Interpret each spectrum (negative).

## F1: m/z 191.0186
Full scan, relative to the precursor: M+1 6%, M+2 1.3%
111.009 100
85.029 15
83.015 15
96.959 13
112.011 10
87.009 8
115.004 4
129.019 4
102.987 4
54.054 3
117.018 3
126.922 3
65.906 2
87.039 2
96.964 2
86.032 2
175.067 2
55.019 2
C6H7O7-; most likely C6H8O7 as [M-H]-. No structure assigned. Confidence 0.87. RT = 0.9 min Collision energy 15.
Peak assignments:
- 83.015 = C4H3O2-
- 85.029 = C4H5O2-
- 87.009 = C3H3O3-
- 111.009 = C5H3O3- (loss of CH4O4)
- 115.004 = C4H3O4- (loss of C2H4O3)
- 129.019 = C5H5O4- (loss of CH2O3)
Candidates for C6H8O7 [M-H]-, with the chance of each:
- Citric acid, O=C(O)CC(O)(CC(=O)O)C(=O)O 0.19
- 4,5-dehydro-glucuronic acid, O=C(O)C1=C(O)C(O)C(O)C(O)O1 0.03
- none of these 0.78

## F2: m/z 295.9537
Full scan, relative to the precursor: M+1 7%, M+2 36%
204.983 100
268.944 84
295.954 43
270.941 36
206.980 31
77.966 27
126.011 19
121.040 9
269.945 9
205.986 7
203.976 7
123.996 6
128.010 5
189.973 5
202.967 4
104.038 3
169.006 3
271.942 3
[M-H]- of C7H8ClN3O4S2: Hydrochlorothiazide, NS(=O)(=O)c1cc2c(cc1Cl)NCNS2(=O)=O. Confidence 1.00. RT = 2.3 min Collision energy 15.
Peak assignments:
- 121.040 = C6H5N2O-
- 123.996 = C6H3ClN-
- 126.011 = C6H5ClN-
- 128.010 = C3H2N3O3-
- 189.973 = C6H5ClNO2S-
- 204.983 = C6H6ClN2O2S- (loss of CHNO2S)
- 206.980 = C6H7O4S2- (loss of CClN3)
- 295.954 = precursor
Candidates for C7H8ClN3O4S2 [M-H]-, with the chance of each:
- Hydrochlorothiazide, NS(=O)(=O)c1cc2c(cc1Cl)NCNS2(=O)=O 1.00
- none of these 0.00

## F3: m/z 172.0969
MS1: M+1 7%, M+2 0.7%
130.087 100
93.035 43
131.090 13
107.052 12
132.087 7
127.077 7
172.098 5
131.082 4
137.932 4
C8H14NO3-; most likely C8H15NO3 as [M-H]-. No structure assigned. Class: Carboxylic acids and derivatives. Confidence 0.96. RT = 2.7 min Collision energy 15.
Peak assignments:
- 93.035 = C6H5O- (loss of C2H9NO2)
- 127.077 = C7H11O2- (loss of CH3NO)
- 130.087 = C6H12NO2- (loss of C2H2O)
- 172.098 = precursor
Candidates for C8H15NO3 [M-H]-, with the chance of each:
- N-acetyl-l-leucine, CC(=O)NC(CC(C)C)C(=O)O 0.06
- N-acetyl-d-norleucine, CCCCC(NC(C)=O)C(=O)O 0.06
- N-Acetyl-allo-isoleucine, CCC(C)C(NC(C)=O)C(=O)O 0.05
- none of these 0.83

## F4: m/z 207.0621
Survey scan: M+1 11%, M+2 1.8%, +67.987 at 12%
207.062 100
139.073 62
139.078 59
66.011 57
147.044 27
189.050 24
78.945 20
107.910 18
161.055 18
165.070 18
Composition C9H12NaO4-; not identified further. Another ion of the same compound would help confirm this. Confidence 0.93. RT = 3.2 min Collision energy 15.
Peak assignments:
- 139.078 = C8H11O2- (loss of CHNaO2)
- 147.044 = C7H8NaO2- (loss of C2H4O2)
- 207.062 = precursor

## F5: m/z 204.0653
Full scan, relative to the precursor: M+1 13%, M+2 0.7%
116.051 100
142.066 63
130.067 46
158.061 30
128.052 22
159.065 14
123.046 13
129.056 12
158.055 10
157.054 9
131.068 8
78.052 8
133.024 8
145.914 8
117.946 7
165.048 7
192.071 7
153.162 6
Composition C11H10NO3-; not identified further. Confidence 0.99. RT = 3.4 min Collision energy 15.
Peak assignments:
- 116.051 = C8H6N- (loss of C3H4O3)
- 123.046 = C7H7O2- (loss of C4H3NO)
- 128.052 = C9H6N- (loss of C2H4O3)
- 130.067 = C9H8N- (loss of C2H2O3)
- 142.066 = C10H8N- (loss of CH2O3)
- 158.061 = C10H8NO- (loss of CH2O2)

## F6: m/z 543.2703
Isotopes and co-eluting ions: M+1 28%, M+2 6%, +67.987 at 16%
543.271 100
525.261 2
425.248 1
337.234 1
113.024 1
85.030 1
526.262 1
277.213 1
Best formula C33H37FN2O4 as [M-H]-; not identified further. RT = 5.6 min Collision energy 15.
Peak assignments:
- 85.030 = C4H5O2-
- 113.024 = C5H5O3-
- 337.234 = C24H30F-
- 525.261 = C33H34FN2O3- (loss of H2O)
- 543.271 = precursor

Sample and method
MS platform: Waters SYNAPT G2-S
